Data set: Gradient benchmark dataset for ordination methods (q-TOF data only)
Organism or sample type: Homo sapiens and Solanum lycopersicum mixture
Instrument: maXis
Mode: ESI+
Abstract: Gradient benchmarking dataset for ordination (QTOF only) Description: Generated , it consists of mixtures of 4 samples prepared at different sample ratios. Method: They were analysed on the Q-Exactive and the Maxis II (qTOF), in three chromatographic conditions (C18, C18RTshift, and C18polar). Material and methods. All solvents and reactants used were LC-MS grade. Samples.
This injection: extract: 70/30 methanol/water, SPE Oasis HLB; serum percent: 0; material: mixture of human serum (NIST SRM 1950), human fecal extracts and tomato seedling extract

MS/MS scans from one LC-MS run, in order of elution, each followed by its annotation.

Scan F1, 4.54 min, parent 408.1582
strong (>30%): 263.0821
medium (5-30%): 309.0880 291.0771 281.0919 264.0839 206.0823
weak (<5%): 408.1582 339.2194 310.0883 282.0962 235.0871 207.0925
Likely formula C22H21N3O5 ([M+H]+, ion C22H22N3O5+).
Annotated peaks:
408.1582: C22H22N3O5+ (precursor)
309.0880: C17H13N2O4+ loss of C5H9NO
291.0771: C17H11N2O3+
281.0919: C16H13N2O3+
263.0821: C16H11N2O2+
206.0823: C11H12NO3+
Ranked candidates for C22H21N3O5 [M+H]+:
CC(C)C(NC(=O)c1cc2c([nH]c3ccccc32)c(-c2ccc(CO)o2)n1)C(=O)O (in silico): 0.23
not listed: 0.77

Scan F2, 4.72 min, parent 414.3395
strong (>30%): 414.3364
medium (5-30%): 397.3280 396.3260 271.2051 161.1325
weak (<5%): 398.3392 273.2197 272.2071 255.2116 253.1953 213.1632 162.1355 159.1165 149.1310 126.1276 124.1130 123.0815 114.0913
Ion formula C27H44NO2+; adduct and structure open. Class: Steroids and steroid derivatives. May be an in-source fragment.
Annotated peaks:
414.3364: C27H44NO2+ (precursor)
396.3260: C27H42NO+ loss of H2O
271.2051: C19H27O+
255.2116: C19H27+
253.1953: C19H25+
213.1632: C16H21+
161.1325: C12H17+
159.1165: C12H15+
126.1276: C8H16N+
124.1130: C8H14N+
123.0815: C8H11O+
114.0913: C6H12NO+

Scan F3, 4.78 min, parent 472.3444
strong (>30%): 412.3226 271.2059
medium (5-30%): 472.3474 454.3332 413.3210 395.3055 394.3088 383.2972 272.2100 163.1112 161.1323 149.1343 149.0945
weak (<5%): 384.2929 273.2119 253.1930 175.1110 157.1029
Ion formula C29H46NO4+; adduct and structure open. Class: Steroids and steroid derivatives.
Annotated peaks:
472.3474: C29H46NO4+ (precursor)
454.3332: C29H44NO3+ loss of H2O
412.3226: C27H42NO2+ loss of C2H4O2
271.2059: C19H27O+
175.1110: C12H15O+
163.1112: C11H15O+
161.1323: C12H17+

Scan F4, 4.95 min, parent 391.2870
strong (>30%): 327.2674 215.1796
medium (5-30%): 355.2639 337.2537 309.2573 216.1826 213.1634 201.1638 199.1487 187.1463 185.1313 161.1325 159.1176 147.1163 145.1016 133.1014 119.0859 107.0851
C24H38O4, seen as [M+H]+. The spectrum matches 12-Ketolithocholic acid, CC(CCC(=O)O)C1CCC2C3CCC4CC(O)CCC4(C)C3CC(=O)C12C (MSI level 2). Class: Lipids and lipid-like molecules / Steroids and steroid derivatives.
Annotated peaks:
355.2639: C24H35O2+ loss of 2 H2O
337.2537: C24H33O+ loss of 3 H2O
327.2674: C23H35O+ loss of CH2O2 + H2O
309.2573: C23H33+ loss of CH6O4
215.1796: C16H23+
213.1634: C16H21+
201.1638: C15H21+
199.1487: C15H19+
161.1325: C12H17+
159.1176: C12H15+
147.1163: C11H15+
145.1016: C11H13+
133.1014: C10H13+
119.0859: C9H11+
107.0851: C8H11+

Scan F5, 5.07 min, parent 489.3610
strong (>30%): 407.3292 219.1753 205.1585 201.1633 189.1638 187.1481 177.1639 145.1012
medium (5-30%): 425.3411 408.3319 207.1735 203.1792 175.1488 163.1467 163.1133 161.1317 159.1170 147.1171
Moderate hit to euscaphic acid, CC1CCC2(C(=O)O)CCC3(C)C(=CCC4C5(C)CC(O)C(O)C(C)(C)C5CCC43C)C2C1(C)O; C30H48O5 as [M+H]+. The formula is firmer than the structure. Could also be arjunic acid (CC1(C)CCC2(C(=O)O)CCC3(C)C(=CCC4C5(C)CC(O)C(O)C(C)(C)C5CCC43C)C2C1O). Belongs to Lipids and lipid-like molecules / Prenol lipids.
Annotated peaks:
425.3411: C29H45O2+ loss of CH2O2 + H2O
407.3292: C29H43O+ loss of CH6O4
219.1753: C15H23O+
207.1735: C14H23O+
205.1585: C14H21O+
201.1633: C15H21+
189.1638: C14H21+
187.1481: C14H19+
177.1639: C13H21+
175.1488: C13H19+
161.1317: C12H17+
159.1170: C12H15+
147.1171: C11H15+
145.1012: C11H13+

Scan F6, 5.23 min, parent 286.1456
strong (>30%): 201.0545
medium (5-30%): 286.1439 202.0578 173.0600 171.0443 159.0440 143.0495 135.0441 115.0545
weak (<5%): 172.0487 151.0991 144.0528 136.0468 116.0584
Putatively Piperine (C17H19NO3, [M+H]+): O=C(C=CC=Cc1ccc2c(c1)OCO2)N1CCCCC1 A positional isomer or stereoisomer could give the same spectrum. Belongs to Alkaloids and derivatives.
Annotated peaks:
286.1439: C17H20NO3+ (precursor)
201.0545: C12H9O3+ loss of C5H11N
173.0600: C11H9O2+
171.0443: C11H7O2+
159.0440: C10H7O2+
143.0495: C10H7O+
135.0441: C8H7O2+
115.0545: C9H7+

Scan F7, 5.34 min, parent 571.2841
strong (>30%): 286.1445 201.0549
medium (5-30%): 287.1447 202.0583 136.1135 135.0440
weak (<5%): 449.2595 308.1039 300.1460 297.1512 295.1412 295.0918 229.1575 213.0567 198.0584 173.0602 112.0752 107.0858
Ion formula C34H39N2O6+; adduct and structure open. Class: Benzodioxoles.
Annotated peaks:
287.1447: C21H19O+
286.1445: C17H20NO3+
201.0549: C12H9O3+
135.0440: C8H7O2+

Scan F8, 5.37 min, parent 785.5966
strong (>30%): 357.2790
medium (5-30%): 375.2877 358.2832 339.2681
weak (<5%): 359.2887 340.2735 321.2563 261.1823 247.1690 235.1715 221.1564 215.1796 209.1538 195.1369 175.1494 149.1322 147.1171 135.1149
Ion formula C48H81O8+; adduct and structure open. Class: Steroids and steroid derivatives.
Annotated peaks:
375.2877: C24H39O3+
357.2790: C24H37O2+
339.2681: C24H35O+
321.2563: C24H33+
247.1690: C16H23O2+
147.1171: C11H15+
Ranked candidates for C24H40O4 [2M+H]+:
Deoxycholic acid, CC(CCC(=O)O)C1CCC2C3CCC4CC(O)CCC4(C)C3CC(O)C12C: 0.30
ChenoDeoxyCholic acid, CC(CCC(=O)O)C1CCC2C3C(O)CC4CC(O)CCC4(C)C3CCC12C: 0.13
Hyodeoxycholic acid, CC(CCC(=O)O)C1CCC2C3CC(O)C4CC(O)CCC4(C)C3CCC12C: 0.05
CC(CCC(=O)O)C1CCC2C3CCC4CC(O)CCC4(C)C3C(O)CC12C: 0.04
1beta,3alpha-Dihydroxy-5beta-cholan-24-oic Acid, CC(CCC(=O)O)C1CCC2C3CCC4CC(O)CC(O)C4(C)C3CCC12C: 0.03
not listed: 0.45

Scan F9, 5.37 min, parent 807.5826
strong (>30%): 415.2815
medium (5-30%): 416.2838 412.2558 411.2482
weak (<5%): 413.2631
Ion formula C48H80NaO8+; adduct and structure open. Class: Steroids and steroid derivatives.
Annotated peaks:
415.2815: C24H40NaO4+
Ranked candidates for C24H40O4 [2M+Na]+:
Deoxycholic acid, CC(CCC(=O)O)C1CCC2C3CCC4CC(O)CCC4(C)C3CC(O)C12C: 0.16
ChenoDeoxyCholic acid, CC(CCC(=O)O)C1CCC2C3C(O)CC4CC(O)CCC4(C)C3CCC12C: 0.11
Hyodeoxycholic acid, CC(CCC(=O)O)C1CCC2C3CC(O)C4CC(O)CCC4(C)C3CCC12C: 0.07
CC(CCC(=O)O)C1CCC2C3CCC4CC(O)CCC4(C)C3C(O)CC12C: 0.04
not listed: 0.62

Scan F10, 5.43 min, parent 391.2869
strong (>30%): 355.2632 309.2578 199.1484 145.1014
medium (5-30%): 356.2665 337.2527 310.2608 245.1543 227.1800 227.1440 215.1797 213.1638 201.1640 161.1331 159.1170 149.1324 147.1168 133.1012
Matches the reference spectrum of 12-Ketolithocholic acid. Formula C24H38O4, ion [M+H]+, structure CC(CCC(=O)O)C1CCC2C3CCC4CC(O)CCC4(C)C3CC(=O)C12C. Belongs to Steroids and steroid derivatives.
Annotated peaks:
355.2632: C24H35O2+ loss of 2 H2O
337.2527: C24H33O+ loss of 3 H2O
309.2578: C23H33+ loss of CH6O4
245.1543: C16H21O2+
227.1800: C17H23+
215.1797: C16H23+
213.1638: C16H21+
201.1640: C15H21+
199.1484: C15H19+
161.1331: C12H17+
159.1170: C12H15+
149.1324: C11H17+
147.1168: C11H15+
145.1014: C11H13+
133.1012: C10H13+

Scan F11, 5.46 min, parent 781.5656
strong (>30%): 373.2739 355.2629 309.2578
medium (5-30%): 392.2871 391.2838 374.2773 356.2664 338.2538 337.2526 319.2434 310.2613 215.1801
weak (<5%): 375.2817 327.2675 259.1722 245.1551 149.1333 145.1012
Ion formula C48H77O8+; adduct and structure open. Class: Steroids and steroid derivatives.
Annotated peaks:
391.2838: C24H39O4+
373.2739: C24H37O3+
355.2629: C24H35O2+
337.2526: C24H33O+
327.2675: C23H35O+
319.2434: C24H31+
309.2578: C23H33+
215.1801: C16H23+
145.1012: C11H13+

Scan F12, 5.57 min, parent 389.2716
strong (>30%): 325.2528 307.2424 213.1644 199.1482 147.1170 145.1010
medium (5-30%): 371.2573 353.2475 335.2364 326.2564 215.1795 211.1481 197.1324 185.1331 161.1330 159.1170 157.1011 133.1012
Ion formula C24H37O4+; adduct and structure open. Class: Steroids and steroid derivatives.
Annotated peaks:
371.2573: C24H35O3+ loss of H2O
353.2475: C24H33O2+ loss of 2 H2O
335.2364: C24H31O+ loss of 3 H2O
325.2528: C23H33O+ loss of CH2O2 + H2O
307.2424: C23H31+ loss of CH6O4
215.1795: C16H23+
213.1644: C16H21+
211.1481: C16H19+
199.1482: C15H19+
197.1324: C15H17+
185.1331: C14H17+
161.1330: C12H17+
159.1170: C12H15+
157.1011: C12H13+
147.1170: C11H15+
145.1010: C11H13+
133.1012: C10H13+

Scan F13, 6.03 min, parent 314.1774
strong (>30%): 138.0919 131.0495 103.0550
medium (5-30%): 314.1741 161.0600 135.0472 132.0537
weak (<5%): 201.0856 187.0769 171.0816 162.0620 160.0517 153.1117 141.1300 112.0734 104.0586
Ion formula C19H24NO3+; adduct and structure open. Class: Benzodioxoles.
Annotated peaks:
314.1741: C19H24NO3+ (precursor)
161.0600: C10H9O2+
138.0919: C8H12NO+
131.0495: C9H7O+
103.0550: C8H7+

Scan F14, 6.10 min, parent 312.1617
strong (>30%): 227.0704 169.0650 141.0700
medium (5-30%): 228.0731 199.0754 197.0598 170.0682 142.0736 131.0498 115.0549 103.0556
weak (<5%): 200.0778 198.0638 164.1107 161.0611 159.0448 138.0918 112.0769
Ion formula C19H22NO3+; adduct and structure open. Class: Benzodioxoles.
Annotated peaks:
227.0704: C14H11O3+ loss of C5H11N
199.0754: C13H11O2+
197.0598: C13H9O2+
169.0650: C12H9O+
141.0700: C11H9+
138.0918: C8H12NO+
131.0498: C9H7O+
115.0549: C9H7+

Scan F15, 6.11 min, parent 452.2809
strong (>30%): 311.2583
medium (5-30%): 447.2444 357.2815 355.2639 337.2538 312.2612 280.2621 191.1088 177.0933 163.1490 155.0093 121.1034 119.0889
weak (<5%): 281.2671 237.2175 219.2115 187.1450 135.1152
Fragments are those of a lysophosphatidylethanolamine. Mass fits LPE 16:1, C21H42NO7P, as [M+H]+. The chain is known only by its carbons and double bonds.
Annotated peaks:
311.2583: C19H35O3+
219.2115: C16H27+
163.1490: C12H19+

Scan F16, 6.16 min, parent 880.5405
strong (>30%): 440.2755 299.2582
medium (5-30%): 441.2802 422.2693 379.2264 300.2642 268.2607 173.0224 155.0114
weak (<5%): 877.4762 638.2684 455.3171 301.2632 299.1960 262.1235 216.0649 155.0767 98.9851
Unknown.

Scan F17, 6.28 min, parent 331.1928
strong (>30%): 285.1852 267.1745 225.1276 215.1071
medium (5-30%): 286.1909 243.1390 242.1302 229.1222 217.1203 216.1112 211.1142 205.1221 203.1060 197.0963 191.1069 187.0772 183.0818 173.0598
[M+H]+ of C20H26O4. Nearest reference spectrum carnosol, C(C)(C)c1cc2c(c(O)c1O)C13CCCC(C)(C)C1CC2OC3=O; the fit is partial, so an isomer is as likely. Compound class: Prenol lipids.
Annotated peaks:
285.1852: C19H25O2+ loss of CH2O2
267.1745: C19H23O+ loss of CH2O2 + H2O
243.1390: C16H19O2+ loss of C4H8O2
229.1222: C15H17O2+
225.1276: C16H17O+
215.1071: C14H15O2+
205.1221: C13H17O2+
203.1060: C13H15O2+
197.0963: C14H13O+
191.1069: C12H15O2+
173.0598: C11H9O2+

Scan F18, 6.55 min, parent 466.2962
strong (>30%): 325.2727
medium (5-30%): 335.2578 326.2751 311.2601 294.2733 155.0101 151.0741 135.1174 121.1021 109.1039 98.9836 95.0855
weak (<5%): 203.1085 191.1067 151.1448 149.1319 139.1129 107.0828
[M+H]+ of LPE 17:1, C22H44NO7P (rule-based lipid annotation). Double-bond position and branching are not determined.
Annotated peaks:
335.2578: C21H35O3+
325.2727: C20H37O3+
191.1067: C12H15O2+
155.0101: C3H8O5P+
149.1319: C11H17+
135.1174: C10H15+
121.1021: C9H13+
98.9836: H4O4P+
95.0855: C7H11+

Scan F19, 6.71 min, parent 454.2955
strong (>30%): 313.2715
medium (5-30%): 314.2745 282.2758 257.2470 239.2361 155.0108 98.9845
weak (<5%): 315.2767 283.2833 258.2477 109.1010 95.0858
Fragments are those of a lysophosphatidylethanolamine. Mass fits LPE 16:0, C21H44NO7P, as [M+H]+. Branching and the place of the chain on the backbone are not determined.
Annotated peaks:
257.2470: C16H33O2+
239.2361: C16H31O+
155.0108: C3H8O5P+
98.9845: H4O4P+

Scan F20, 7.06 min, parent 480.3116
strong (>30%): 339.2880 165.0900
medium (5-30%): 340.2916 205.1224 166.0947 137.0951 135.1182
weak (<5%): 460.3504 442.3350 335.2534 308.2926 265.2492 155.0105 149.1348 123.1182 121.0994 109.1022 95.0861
Lipid: LPE 18:1 (C23H46NO7P, [M+H]+). Double-bond position and branching are not determined.
Annotated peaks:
339.2880: C21H39O3+
205.1224: C13H17O2+
95.0861: C7H11+

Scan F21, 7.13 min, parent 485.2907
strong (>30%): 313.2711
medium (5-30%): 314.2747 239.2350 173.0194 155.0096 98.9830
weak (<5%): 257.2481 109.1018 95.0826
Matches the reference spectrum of LPG 16:0: C22H45O9P, ion [M+H]+. Branching and the place of the chain on the backbone are not determined. Class: lysophosphatidylglycerol.
Annotated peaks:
257.2481: C16H33O2+
155.0096: C3H8O5P+
109.1018: C8H13+

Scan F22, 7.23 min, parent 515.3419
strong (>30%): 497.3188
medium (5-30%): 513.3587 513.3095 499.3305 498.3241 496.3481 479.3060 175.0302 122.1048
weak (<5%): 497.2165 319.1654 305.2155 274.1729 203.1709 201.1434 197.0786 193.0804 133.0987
No confident match or formula.

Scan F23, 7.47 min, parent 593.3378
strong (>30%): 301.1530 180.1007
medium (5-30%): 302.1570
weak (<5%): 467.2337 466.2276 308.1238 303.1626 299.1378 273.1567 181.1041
Likely formula C33H44N4O6 ([M+H]+, ion C33H45N4O6+). Class: Tetrapyrroles and derivatives.
Annotated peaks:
301.1530: C14H23NO6+•
180.1007: C8H12N4O+•
Ranked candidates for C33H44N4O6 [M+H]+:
Urobilinogen, CCC1=C(C)C(Cc2[nH]c(Cc3[nH]c(CC4NC(=O)C(C)=C4CC)c(C)c3CCC(=O)O)c(CCC(=O)O)c2C)NC1=O: 0.30
not listed: 0.70

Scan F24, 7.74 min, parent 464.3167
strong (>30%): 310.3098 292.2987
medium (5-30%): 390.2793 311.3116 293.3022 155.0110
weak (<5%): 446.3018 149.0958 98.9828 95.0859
Likely formula C23H46NO6P ([M+H]+, ion C23H47NO6P+). Class: Glycerophospholipids.
Annotated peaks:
446.3018: C23H45NO5P+ loss of H2O
310.3098: C20H40NO+
292.2987: C20H38N+
155.0110: C3H8O5P+
149.0958: C10H13O+
Ranked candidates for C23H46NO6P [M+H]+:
CCCCCC=CCC=CCCCCCCCCNCCOP(=O)(O)OCC(O)CO (in silico): 0.14
not listed: 0.86

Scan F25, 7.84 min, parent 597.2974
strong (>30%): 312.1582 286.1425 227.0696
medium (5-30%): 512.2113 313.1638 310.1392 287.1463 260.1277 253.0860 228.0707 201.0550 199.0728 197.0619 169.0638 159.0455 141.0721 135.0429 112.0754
Likely formula C36H40N2O6 ([M+H]+, ion C36H41N2O6+). Class: Benzodioxoles.
Annotated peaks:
312.1582: C19H22NO3+
286.1425: C17H20NO3+
260.1277: C15H18NO3+
253.0860: C16H13O3+
227.0696: C14H11O3+
201.0550: C12H9O3+
112.0754: C6H10NO+
Ranked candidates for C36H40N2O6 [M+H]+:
O=C(C1C=CC(C=Cc2ccc3c(c2)OCO3)C(C=Cc2ccc3c(c2)OCO3)C1C(=O)N1CCCCC1)N1CCCCC1: 0.07
Pipercyclobutanamide B, O=C(C=CC1C(C=CC=Cc2ccc3c(c2)OCO3)C(C(=O)N2CCCCC2)C1c1ccc2c(c1)OCO2)N1CCCCC1: 0.05
O=C(C=CC1C(C=Cc2ccc3c(c2)OCO3)C(C=Cc2ccc3c(c2)OCO3)C1C(=O)N1CCCCC1)N1CCCCC1: 0.04
O=C(C=CC1C(C=Cc2ccc3c(c2)OCO3)C(C=CC(=O)N2CCCCC2)C1c1ccc2c(c1)OCO2)N1CCCCC1 (in silico): 0.04
not listed: 0.80

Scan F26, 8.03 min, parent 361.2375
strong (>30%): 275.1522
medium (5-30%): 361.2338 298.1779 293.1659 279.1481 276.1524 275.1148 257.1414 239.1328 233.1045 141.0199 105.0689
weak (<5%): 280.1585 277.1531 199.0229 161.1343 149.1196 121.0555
Not annotated.

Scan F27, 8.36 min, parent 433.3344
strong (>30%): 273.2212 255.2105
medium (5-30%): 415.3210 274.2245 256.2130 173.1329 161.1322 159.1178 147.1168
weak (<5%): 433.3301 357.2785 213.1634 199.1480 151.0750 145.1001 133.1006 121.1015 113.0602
Ion formula C27H45O4+; adduct and structure open.
Annotated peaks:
433.3301: C27H45O4+ (precursor)
415.3210: C27H43O3+ loss of H2O
273.2212: C19H29O+
255.2105: C19H27+
173.1329: C13H17+
161.1322: C12H17+
159.1178: C12H15+
147.1168: C11H15+

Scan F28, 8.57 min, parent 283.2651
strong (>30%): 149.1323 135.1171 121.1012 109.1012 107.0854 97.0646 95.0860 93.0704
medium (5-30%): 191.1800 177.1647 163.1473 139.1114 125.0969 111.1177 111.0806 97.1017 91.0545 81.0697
Ion formula C18H35O2+; adduct and structure open. Class: Fatty Acyls.
Annotated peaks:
149.1323: C11H17+
139.1114: C9H15O+
135.1171: C10H15+
125.0969: C8H13O+
121.1012: C9H13+
111.1177: C8H15+
111.0806: C7H11O+
109.1012: C8H13+
107.0854: C8H11+
97.1017: C7H13+
97.0646: C6H9O+
95.0860: C7H11+
93.0704: C7H9+
91.0545: C7H7+
81.0697: C6H9+

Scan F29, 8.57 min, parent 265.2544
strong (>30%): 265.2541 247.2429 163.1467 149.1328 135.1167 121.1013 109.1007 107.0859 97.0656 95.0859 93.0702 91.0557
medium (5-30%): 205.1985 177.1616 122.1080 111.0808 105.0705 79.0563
Ion formula C18H33O+; adduct and structure open.
Annotated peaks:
265.2541: C18H33O+ (precursor)
247.2429: C18H31+ loss of H2O
149.1328: C11H17+
135.1167: C10H15+
121.1013: C9H13+
111.0808: C7H11O+
109.1007: C8H13+
107.0859: C8H11+
105.0705: C8H9+
97.0656: C6H9O+
95.0859: C7H11+
93.0702: C7H9+
